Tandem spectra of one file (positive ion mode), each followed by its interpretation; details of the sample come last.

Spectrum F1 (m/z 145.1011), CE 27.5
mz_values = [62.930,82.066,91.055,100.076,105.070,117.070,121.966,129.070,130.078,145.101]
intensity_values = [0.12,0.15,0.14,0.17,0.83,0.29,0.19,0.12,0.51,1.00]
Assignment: Ion formula C11H13+; adduct and structure open.
Fragment ions: 91.055 C7H7+ (C4H6 lost) | 105.070 C8H9+ (C3H4 lost) | 117.070 C9H9+ (C2H4 lost) | 129.070 C10H9+ (CH4 lost) | 130.078 C10H10+• | 145.101 C11H13+ (precursor)

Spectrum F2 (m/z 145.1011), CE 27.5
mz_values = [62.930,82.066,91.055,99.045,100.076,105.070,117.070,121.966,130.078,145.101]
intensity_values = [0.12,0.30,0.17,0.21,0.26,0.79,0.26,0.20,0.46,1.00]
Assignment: Ion formula C11H13+; adduct and structure open.
Fragment ions: 91.055 C7H7+ (C4H6 lost) | 105.070 C8H9+ (C3H4 lost) | 117.070 C9H9+ (C2H4 lost) | 130.078 C10H10+• | 145.101 C11H13+ (precursor)

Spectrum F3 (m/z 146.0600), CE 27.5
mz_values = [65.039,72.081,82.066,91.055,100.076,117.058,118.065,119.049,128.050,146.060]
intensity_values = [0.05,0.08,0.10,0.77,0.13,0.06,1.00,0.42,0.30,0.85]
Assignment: Ion formula C9H8NO+; adduct and structure open.
Fragment ions: 65.039 C5H5+ (C4H3NO lost) | 91.055 C7H7+ (C2HNO lost) | 118.065 C8H8N+ (CO lost) | 119.049 C8H7O+ (HCN lost) | 128.050 C9H6N+ (H2O lost) | 146.060 C9H8NO+ (precursor)

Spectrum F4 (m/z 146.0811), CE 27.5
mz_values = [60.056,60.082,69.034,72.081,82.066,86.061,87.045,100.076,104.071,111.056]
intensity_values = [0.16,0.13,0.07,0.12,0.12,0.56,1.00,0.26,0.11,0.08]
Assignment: Ion formula C6H12NO3+; adduct and structure open.
Fragment ions: 60.082 C3H10N+ (C3H2O3 lost) | 69.034 C4H5O+ (C2H7NO2 lost) | 72.081 C4H10N+ (C2H2O3 lost) | 82.066 C5H8N+ (CH2O2 + H2O lost) | 86.061 C4H8NO+ (C2H4O2 lost) | 87.045 C4H7O2+ (C2H5NO lost) | 100.076 C5H10NO+ (CH2O2 lost) | 104.071 C4H10NO2+ (C2H2O lost)

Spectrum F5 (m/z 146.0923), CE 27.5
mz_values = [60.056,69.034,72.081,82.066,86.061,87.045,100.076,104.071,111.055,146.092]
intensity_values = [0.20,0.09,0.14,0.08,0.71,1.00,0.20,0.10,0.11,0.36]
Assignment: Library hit: 4-guanidinobutanoic acid; C5H11N3O2; [M+H]+; N=C(N)NCCCC(=O)O. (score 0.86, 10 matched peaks).
Fragment ions: 69.034 C4H5O+ (CH7N3O lost) | 86.061 C4H8NO+ (CH4N2O lost) | 87.045 C4H7O2+ (piece *CCCC(=O)O) | 104.071 C4H10NO2+ (CH2N2 lost) | 111.055 C5H7N2O+ (H2O + NH3 lost) | 146.092 C5H12N3O2+ (precursor)

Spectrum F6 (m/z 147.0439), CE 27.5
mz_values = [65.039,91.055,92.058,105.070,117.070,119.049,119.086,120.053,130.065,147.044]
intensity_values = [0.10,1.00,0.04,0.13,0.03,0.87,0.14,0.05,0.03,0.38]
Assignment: Ion formula C9H7O2+; adduct and structure open.
Fragment ions: 65.039 C5H5+ (C4H2O2 lost) | 91.055 C7H7+ (C2O2 lost) | 119.049 C8H7O+ (CO lost) | 147.044 C9H7O2+ (precursor)

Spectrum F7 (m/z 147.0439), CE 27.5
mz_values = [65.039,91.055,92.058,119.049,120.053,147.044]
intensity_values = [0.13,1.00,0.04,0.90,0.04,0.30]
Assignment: Ion formula C9H7O2+; adduct and structure open.
Fragment ions: 65.039 C5H5+ (C4H2O2 lost) | 91.055 C7H7+ (C2O2 lost) | 119.049 C8H7O+ (CO lost) | 147.044 C9H7O2+ (precursor)

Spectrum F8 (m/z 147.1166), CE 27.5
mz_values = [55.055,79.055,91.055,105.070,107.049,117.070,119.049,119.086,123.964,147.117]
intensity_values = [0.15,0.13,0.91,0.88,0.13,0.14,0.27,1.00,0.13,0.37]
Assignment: Ion formula C11H15+; adduct and structure open.
Fragment ions: 55.055 C4H7+ (C7H8 lost) | 79.055 C6H7+ (C5H8 lost) | 91.055 C7H7+ (C4H8 lost) | 105.070 C8H9+ (C3H6 lost) | 117.070 C9H9+ (C2H6 lost) | 119.086 C9H11+ (C2H4 lost) | 147.117 C11H15+ (precursor)

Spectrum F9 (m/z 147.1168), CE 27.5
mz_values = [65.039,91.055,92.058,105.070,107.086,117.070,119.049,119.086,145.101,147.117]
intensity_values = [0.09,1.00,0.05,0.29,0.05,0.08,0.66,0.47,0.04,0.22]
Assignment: Ion formula C11H15+; adduct and structure open.
Fragment ions: 65.039 C5H5+ (C6H10 lost) | 91.055 C7H7+ (C4H8 lost) | 105.070 C8H9+ (C3H6 lost) | 107.086 C8H11+ (C3H4 lost) | 117.070 C9H9+ (C2H6 lost) | 119.086 C9H11+ (C2H4 lost) | 147.117 C11H15+ (precursor)

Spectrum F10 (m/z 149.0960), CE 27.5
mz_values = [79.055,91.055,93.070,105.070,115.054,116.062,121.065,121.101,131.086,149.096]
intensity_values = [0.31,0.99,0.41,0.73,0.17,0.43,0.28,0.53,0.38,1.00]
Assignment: Ion formula C10H13O+; adduct and structure open.
Fragment ions: 79.055 C6H7+ (C4H6O lost) | 91.055 C7H7+ (C3H6O lost) | 93.070 C7H9+ (C3H4O lost) | 105.070 C8H9+ (C2H4O lost) | 115.054 C9H7+ (CH6O lost) | 116.062 C9H8+• | 121.065 C8H9O+ (C2H4 lost) | 121.101 C9H13+ (CO lost) | 131.086 C10H11+ (H2O lost) | 149.096 C10H13O+ (precursor)

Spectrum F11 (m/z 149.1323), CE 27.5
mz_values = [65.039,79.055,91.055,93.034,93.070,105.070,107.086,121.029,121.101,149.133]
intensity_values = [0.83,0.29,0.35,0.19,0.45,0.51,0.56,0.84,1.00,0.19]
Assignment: Ion formula C11H17+; adduct and structure open.
Fragment ions: 65.039 C5H5+ (C6H12 lost) | 79.055 C6H7+ (C5H10 lost) | 91.055 C7H7+ (C4H10 lost) | 93.070 C7H9+ (C4H8 lost) | 105.070 C8H9+ (C3H8 lost) | 107.086 C8H11+ (C3H6 lost) | 121.101 C9H13+ (C2H4 lost) | 149.133 C11H17+ (precursor)

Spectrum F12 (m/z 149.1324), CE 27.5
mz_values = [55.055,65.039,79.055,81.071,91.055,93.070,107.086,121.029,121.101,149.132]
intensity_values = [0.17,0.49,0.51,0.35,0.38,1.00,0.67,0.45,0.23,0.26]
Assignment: Ion formula C11H17+; adduct and structure open.
Fragment ions: 55.055 C4H7+ (C7H10 lost) | 65.039 C5H5+ (C6H12 lost) | 79.055 C6H7+ (C5H10 lost) | 81.071 C6H9+ (C5H8 lost) | 91.055 C7H7+ (C4H10 lost) | 93.070 C7H9+ (C4H8 lost) | 107.086 C8H11+ (C3H6 lost) | 121.101 C9H13+ (C2H4 lost) | 149.132 C11H17+ (precursor)

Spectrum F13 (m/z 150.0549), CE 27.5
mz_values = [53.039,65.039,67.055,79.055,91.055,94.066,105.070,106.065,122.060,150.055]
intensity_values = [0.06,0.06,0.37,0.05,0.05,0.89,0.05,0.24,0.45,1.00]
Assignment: Putatively Pyridoxal (C8H9NO3, [M+H-H2O]+): Cc1ncc(CO)c(C=O)c1O.
Fragment ions: 53.039 C4H5+ (C4H3NO2 lost) | 65.039 C5H5+ (C3H3NO2 lost) | 67.055 C5H7+ (C3HNO2 lost) | 79.055 C6H7+ (C2HNO2 lost) | 94.066 C6H8N+ (C2O2 lost) | 106.065 C7H8N+ (CO2 lost) | 122.060 C7H8NO+ (CO lost) | 150.055 C8H8NO2+ (precursor)

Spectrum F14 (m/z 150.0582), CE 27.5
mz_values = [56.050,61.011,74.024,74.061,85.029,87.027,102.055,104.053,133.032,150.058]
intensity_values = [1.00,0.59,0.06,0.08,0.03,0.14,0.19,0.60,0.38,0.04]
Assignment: Neutral formula C5H11NO2S ([M+H]+); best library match Methionine, SMILES CSCCC(N)C(=O)O.
Fragment ions: 56.050 C3H6N+ (C2H6O2S lost) | 61.011 C2H5S+ (C3H7NO2 lost) | 74.024 C2H4NO2+ (C3H8S lost) | 74.061 C3H8NO+ (C2H4OS lost) | 85.029 C4H5O2+ (CH7NS lost) | 87.027 C4H7S+ (CH5NO2 lost) | 102.055 C4H8NO2+ (CH4S lost) | 104.053 C4H10NS+ (CH2O2 lost) | 133.032 C5H9O2S+ (NH3 lost) | 150.058 C5H12NO2S+ (precursor)

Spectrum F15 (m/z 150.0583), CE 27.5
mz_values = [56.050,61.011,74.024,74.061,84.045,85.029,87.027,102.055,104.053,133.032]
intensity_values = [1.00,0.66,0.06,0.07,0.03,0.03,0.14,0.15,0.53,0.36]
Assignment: Best structure, with high confidence: Methionine, CSCCC(N)C(=O)O (C5H11NO2S, [M+H]+). Likely class: Carboxylic acids and derivatives.
Structure candidates for C5H11NO2S [M+H]+, most likely first: Methionine, CSCCC(N)C(=O)O 93% | something else 7%
Fragment ions: 56.050 C3H6N+ (C2H6O2S lost) | 61.011 C2H5S+ (C3H7NO2 lost) | 74.024 C2H4NO2+ (C3H8S lost) | 74.061 C3H8NO+ (C2H4OS lost) | 87.027 C4H7S+ (CH5NO2 lost) | 102.055 C4H8NO2+ (CH4S lost) | 104.053 C4H10NS+ (CH2O2 lost) | 133.032 C5H9O2S+ (NH3 lost)

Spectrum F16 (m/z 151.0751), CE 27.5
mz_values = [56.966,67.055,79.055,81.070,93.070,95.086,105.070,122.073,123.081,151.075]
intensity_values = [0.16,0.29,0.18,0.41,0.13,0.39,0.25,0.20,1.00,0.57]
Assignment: Ion formula C9H11O2+; adduct and structure open.
Fragment ions: 67.055 C5H7+ (C4H4O2 lost) | 79.055 C6H7+ (C3H4O2 lost) | 81.070 C6H9+ (C3H2O2 lost) | 93.070 C7H9+ (C2H2O2 lost) | 95.086 C7H11+ (C2O2 lost) | 105.070 C8H9+ (CH2O2 lost) | 122.073 C8H10O+• | 123.081 C8H11O+ (CO lost) | 151.075 C9H11O2+ (precursor)

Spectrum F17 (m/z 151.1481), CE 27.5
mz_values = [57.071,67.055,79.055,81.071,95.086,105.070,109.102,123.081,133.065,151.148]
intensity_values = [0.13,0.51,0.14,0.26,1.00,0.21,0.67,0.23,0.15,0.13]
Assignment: Ion formula C11H19+; adduct and structure open.
Fragment ions: 57.071 C4H9+ (C7H10 lost) | 67.055 C5H7+ (C6H12 lost) | 79.055 C6H7+ (C5H12 lost) | 81.071 C6H9+ (C5H10 lost) | 95.086 C7H11+ (C4H8 lost) | 109.102 C8H13+ (C3H6 lost) | 151.148 C11H19+ (precursor)

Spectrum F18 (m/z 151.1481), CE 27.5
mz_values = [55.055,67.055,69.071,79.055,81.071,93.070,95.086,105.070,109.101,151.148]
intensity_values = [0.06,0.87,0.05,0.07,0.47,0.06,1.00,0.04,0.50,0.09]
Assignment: Ion formula C11H19+; adduct and structure open.
Fragment ions: 55.055 C4H7+ (C7H12 lost) | 67.055 C5H7+ (C6H12 lost) | 69.071 C5H9+ (C6H10 lost) | 79.055 C6H7+ (C5H12 lost) | 81.071 C6H9+ (C5H10 lost) | 93.070 C7H9+ (C4H10 lost) | 95.086 C7H11+ (C4H8 lost) | 109.101 C8H13+ (C3H6 lost) | 151.148 C11H19+ (precursor)

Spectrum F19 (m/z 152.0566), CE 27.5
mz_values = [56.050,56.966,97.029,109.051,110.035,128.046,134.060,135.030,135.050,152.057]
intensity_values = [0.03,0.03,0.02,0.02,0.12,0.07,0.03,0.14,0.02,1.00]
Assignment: Ion formula C5H6N5O+; adduct and structure open.
Fragment ions: 56.050 C3H6N+ (C2N4O lost) | 109.051 C4H5N4+ (HNCO lost) | 110.035 C4H4N3O+ (CH2N2 lost) | 135.030 C5H3N4O+ (NH3 lost) | 152.057 C5H6N5O+ (precursor)

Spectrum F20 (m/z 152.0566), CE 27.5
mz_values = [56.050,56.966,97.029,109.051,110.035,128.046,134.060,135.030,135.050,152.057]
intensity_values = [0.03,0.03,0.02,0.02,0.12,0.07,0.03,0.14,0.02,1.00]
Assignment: Ion formula C5H6N5O+; adduct and structure open.
Fragment ions: 56.050 C3H6N+ (C2N4O lost) | 109.051 C4H5N4+ (HNCO lost) | 110.035 C4H4N3O+ (CH2N2 lost) | 135.030 C5H3N4O+ (NH3 lost) | 152.057 C5H6N5O+ (precursor)

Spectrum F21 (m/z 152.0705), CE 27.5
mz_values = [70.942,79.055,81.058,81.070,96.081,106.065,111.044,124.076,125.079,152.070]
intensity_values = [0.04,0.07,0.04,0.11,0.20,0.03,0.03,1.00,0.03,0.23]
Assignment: Ion formula C8H10NO2+; adduct and structure open.
Structure candidates for C8H9NO2 [M+H]+, most likely first: 4,5,6,7-tetrahydroisoindole-1,3-dione, O=C1NC(=O)C2=C1CCCC2 19% | something else 81%
Fragment ions: 79.055 C6H7+ (C2H3NO2 lost) | 81.070 C6H9+ (C2HNO2 lost) | 96.081 C6H10N+ (C2O2 lost) | 124.076 C7H10NO+ (CO lost) | 152.070 C8H10NO2+ (precursor)

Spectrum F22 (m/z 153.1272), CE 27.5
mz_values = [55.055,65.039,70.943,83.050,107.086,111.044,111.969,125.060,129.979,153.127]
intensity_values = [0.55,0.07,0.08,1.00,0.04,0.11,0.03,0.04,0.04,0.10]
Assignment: Ion formula C10H17O+; adduct and structure open.
Fragment ions: 55.055 C4H7+ (C6H10O lost) | 65.039 C5H5+ (C5H12O lost) | 83.050 C5H7O+ (C5H10 lost) | 107.086 C8H11+ (C2H6O lost) | 153.127 C10H17O+ (precursor)

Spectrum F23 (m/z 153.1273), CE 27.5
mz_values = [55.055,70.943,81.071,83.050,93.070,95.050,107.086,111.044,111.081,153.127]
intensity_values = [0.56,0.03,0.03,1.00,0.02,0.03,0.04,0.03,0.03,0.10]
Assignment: Ion formula C10H17O+; adduct and structure open.
Fragment ions: 55.055 C4H7+ (C6H10O lost) | 83.050 C5H7O+ (C5H10 lost) | 153.127 C10H17O+ (precursor)

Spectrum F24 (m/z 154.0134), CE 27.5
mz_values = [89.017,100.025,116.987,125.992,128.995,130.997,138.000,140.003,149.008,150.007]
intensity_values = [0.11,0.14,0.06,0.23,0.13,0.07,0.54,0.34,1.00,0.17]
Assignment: Not annotated.

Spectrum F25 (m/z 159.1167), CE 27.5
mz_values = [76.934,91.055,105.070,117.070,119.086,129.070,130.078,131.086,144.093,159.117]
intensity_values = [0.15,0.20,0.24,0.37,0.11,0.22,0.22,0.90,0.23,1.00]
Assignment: Ion formula C12H15+; adduct and structure open.
Fragment ions: 91.055 C7H7+ (C5H8 lost) | 105.070 C8H9+ (C4H6 lost) | 117.070 C9H9+ (C3H6 lost) | 119.086 C9H11+ (C3H4 lost) | 129.070 C10H9+ (C2H6 lost) | 130.078 C10H10+• | 131.086 C10H11+ (C2H4 lost) | 144.093 C11H12+• | 159.117 C12H15+ (precursor)

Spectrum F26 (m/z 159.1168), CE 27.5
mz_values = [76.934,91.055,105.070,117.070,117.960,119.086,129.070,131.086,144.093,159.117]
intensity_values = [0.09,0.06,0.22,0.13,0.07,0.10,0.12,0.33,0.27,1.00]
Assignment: Ion formula C12H15+; adduct and structure open.
Fragment ions: 91.055 C7H7+ (C5H8 lost) | 105.070 C8H9+ (C4H6 lost) | 117.070 C9H9+ (C3H6 lost) | 119.086 C9H11+ (C3H4 lost) | 129.070 C10H9+ (C2H6 lost) | 131.086 C10H11+ (C2H4 lost) | 144.093 C11H12+• | 159.117 C12H15+ (precursor)

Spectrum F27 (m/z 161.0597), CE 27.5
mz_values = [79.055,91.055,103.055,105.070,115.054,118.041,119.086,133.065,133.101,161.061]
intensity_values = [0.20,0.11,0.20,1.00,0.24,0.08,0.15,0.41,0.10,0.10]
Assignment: Ion formula C10H9O2+; adduct and structure open.
Fragment ions: 79.055 C6H7+ (C4H2O2 lost) | 91.055 C7H7+ (C3H2O2 lost) | 103.055 C8H7+ (C2H2O2 lost) | 105.070 C8H9+ (C2O2 lost) | 115.054 C9H7+ (CH2O2 lost) | 133.065 C9H9O+ (CO lost) | 161.061 C10H9O2+ (precursor)

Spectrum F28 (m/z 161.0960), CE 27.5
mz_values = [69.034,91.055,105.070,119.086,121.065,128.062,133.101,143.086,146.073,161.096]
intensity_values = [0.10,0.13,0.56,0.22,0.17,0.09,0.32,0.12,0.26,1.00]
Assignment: Ion formula C11H13O+; adduct and structure open.
Fragment ions: 69.034 C4H5O+ (C7H8 lost) | 91.055 C7H7+ (C4H6O lost) | 105.070 C8H9+ (C3H4O lost) | 119.086 C9H11+ (C2H2O lost) | 121.065 C8H9O+ (C3H4 lost) | 128.062 C10H8+• | 133.101 C10H13+ (CO lost) | 143.086 C11H11+ (H2O lost) | 146.073 C10H10O+• | 161.096 C11H13O+ (precursor)

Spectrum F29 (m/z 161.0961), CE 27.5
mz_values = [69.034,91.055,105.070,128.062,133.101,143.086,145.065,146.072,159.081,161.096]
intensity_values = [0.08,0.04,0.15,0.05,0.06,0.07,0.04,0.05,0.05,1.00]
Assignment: Ion formula C11H13O+; adduct and structure open.
Fragment ions: 69.034 C4H5O+ (C7H8 lost) | 91.055 C7H7+ (C4H6O lost) | 105.070 C8H9+ (C3H4O lost) | 128.062 C10H8+• | 133.101 C10H13+ (CO lost) | 143.086 C11H11+ (H2O lost) | 145.065 C10H9O+ (CH4 lost) | 146.072 C10H10O+• | 161.096 C11H13O+ (precursor)

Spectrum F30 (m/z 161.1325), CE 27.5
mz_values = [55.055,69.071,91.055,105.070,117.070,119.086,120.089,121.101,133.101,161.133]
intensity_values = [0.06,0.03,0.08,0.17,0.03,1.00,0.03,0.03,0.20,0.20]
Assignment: Ion formula C12H17+; adduct and structure open.
Fragment ions: 55.055 C4H7+ | 91.055 C7H7+ (C5H10 lost) | 105.070 C8H9+ (C4H8 lost) | 119.086 C9H11+ (C3H6 lost) | 133.101 C10H13+ (C2H4 lost) | 161.133 C12H17+ (precursor)

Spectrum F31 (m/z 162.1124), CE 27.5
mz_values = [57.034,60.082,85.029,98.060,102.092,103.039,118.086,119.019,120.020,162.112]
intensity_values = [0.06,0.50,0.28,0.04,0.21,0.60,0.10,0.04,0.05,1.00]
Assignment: Ion formula C7H16NO3+; adduct and structure open.
Fragment ions: 57.034 C3H5O+ | 60.082 C3H10N+ | 85.029 C4H5O2+ (C3H11NO lost) | 98.060 C5H8NO+ (C2H8O2 lost) | 102.092 C5H12NO+ (C2H4O2 lost) | 103.039 C4H7O3+ (C3H9N lost) | 118.086 C5H12NO2+ (C2H4O lost) | 162.112 C7H16NO3+ (precursor)

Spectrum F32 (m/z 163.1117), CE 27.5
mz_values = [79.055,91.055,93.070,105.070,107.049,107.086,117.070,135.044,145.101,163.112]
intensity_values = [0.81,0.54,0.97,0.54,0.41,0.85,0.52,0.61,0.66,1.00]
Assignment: Ion formula C11H15O+; adduct and structure open.
Fragment ions: 79.055 C6H7+ (C5H8O lost) | 91.055 C7H7+ (C4H8O lost) | 93.070 C7H9+ (C4H6O lost) | 105.070 C8H9+ (C3H6O lost) | 107.049 C7H7O+ (C4H8 lost) | 107.086 C8H11+ (C3H4O lost) | 117.070 C9H9+ (C2H6O lost) | 145.101 C11H13+ (H2O lost) | 163.112 C11H15O+ (precursor)

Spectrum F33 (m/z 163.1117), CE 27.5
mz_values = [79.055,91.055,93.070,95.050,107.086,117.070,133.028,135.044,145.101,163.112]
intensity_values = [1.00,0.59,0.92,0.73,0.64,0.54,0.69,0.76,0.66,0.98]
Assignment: Ion formula C11H15O+; adduct and structure open.
Fragment ions: 79.055 C6H7+ (C5H8O lost) | 91.055 C7H7+ (C4H8O lost) | 93.070 C7H9+ (C4H6O lost) | 95.050 C6H7O+ (C5H8 lost) | 107.086 C8H11+ (C3H4O lost) | 117.070 C9H9+ (C2H6O lost) | 145.101 C11H13+ (H2O lost) | 163.112 C11H15O+ (precursor)

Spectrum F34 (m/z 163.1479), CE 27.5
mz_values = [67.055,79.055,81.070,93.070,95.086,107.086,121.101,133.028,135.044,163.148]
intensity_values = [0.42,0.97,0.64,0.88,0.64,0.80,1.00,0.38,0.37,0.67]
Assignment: Ion formula C12H19+; adduct and structure open.
Fragment ions: 67.055 C5H7+ (C7H12 lost) | 79.055 C6H7+ (C6H12 lost) | 81.070 C6H9+ (C6H10 lost) | 93.070 C7H9+ (C5H10 lost) | 95.086 C7H11+ (C5H8 lost) | 107.086 C8H11+ (C4H8 lost) | 121.101 C9H13+ (C3H6 lost) | 163.148 C12H19+ (precursor)

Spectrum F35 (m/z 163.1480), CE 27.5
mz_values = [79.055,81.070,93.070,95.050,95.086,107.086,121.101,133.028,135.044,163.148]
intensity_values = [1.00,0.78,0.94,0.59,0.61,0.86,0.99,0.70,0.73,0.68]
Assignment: Ion formula C12H19+; adduct and structure open.
Fragment ions: 79.055 C6H7+ (C6H12 lost) | 81.070 C6H9+ (C6H10 lost) | 93.070 C7H9+ (C5H10 lost) | 95.086 C7H11+ (C5H8 lost) | 107.086 C8H11+ (C4H8 lost) | 121.101 C9H13+ (C3H6 lost) | 163.148 C12H19+ (precursor)

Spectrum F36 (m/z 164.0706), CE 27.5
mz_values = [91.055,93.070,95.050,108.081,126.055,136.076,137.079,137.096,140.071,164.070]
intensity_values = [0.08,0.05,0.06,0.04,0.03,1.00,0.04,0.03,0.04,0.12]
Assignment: Ion formula C9H10NO2+; adduct and structure open.
Fragment ions: 91.055 C7H7+ (C2H3NO2 lost) | 93.070 C7H9+ (C2HNO2 lost) | 95.050 C6H7O+ (C3H3NO lost) | 136.076 C8H10NO+ (CO lost) | 164.070 C9H10NO2+ (precursor)

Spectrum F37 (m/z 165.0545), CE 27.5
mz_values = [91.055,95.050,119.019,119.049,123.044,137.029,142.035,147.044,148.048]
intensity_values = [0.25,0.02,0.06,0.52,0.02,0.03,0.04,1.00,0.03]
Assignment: Putatively p-coumaric acid (C9H8O3, [M+H]+): O=C(O)C=Cc1ccc(O)cc1 The spectrum does not separate it from 3-hydroxycinnamic acid (O=C(O)C=Cc1cccc(O)c1). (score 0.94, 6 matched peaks).
Fragment ions: 91.055 C7H7+ (C2H2O3 lost) | 95.050 C6H7O+ (C3H2O2 lost) | 119.049 C8H7O+ (CH2O2 lost) | 123.044 C7H7O2+ (C2H2O lost) | 147.044 C9H7O2+ (H2O lost)

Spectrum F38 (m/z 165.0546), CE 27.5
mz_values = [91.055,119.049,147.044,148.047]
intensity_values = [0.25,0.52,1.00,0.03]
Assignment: Neutral formula C9H8O3 ([M+H]+); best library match p-coumaric acid, SMILES O=C(O)C=Cc1ccc(O)cc1. Ambiguous: 3-hydroxycinnamic acid (O=C(O)C=Cc1cccc(O)c1) fits too.
Fragment ions: 91.055 C7H7+ (C2H2O3 lost) | 119.049 C8H7O+ (CH2O2 lost) | 147.044 C9H7O2+ (H2O lost)

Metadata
Organism listed for the study: Vachellia farnesiana
MS platform: Q Exactive
Project: Reference metabolome of Vachellia farnesiana, several tissues, redundant spectra removed
